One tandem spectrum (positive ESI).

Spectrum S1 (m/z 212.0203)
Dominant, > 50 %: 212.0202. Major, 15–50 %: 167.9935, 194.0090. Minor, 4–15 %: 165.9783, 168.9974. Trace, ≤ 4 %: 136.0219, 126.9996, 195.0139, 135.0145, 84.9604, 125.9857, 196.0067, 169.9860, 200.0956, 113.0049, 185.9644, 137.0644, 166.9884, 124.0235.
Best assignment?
C9H10NOS2+; most likely C9H9NOS2 as [M+H]+. No structure assigned. Class: Benzothiazoles. Estimated probability 0.95. RT 279 s.
Chance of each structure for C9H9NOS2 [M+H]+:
- 2-(1,3-benzothiazol-2-ylsulfanyl)ethanol, OCCSc1nc2ccccc2s1 (61%)
- 1-(1,3-benzothiazol-2-ylsulfanyl)ethanol, CC(O)Sc1nc2ccccc2s1 (3%)
- 2-(2,1-benzothiazol-3-ylsulfanyl)ethanol, OCCSc1snc2ccccc12 (3%)
- not listed (33%)
Annotated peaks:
- m/z 212.0202 C9H10NOS2+ precursor
- m/z 194.0090 C9H8NS2+ loss of H2O
- m/z 167.9935 C7H6NS2+ loss of C2H4O
- m/z 165.9783 C7H4NS2+ loss of C2H6O
- m/z 136.0219 C7H6NS+ loss of C2H4OS

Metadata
Organism: Homo sapiens
Mass spectrometer: maXis 4G
Preparation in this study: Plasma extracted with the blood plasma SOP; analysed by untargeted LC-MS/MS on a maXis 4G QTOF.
Clinical group: healthy
Material: blood plasma
Title: Nobel twin study blood plasma
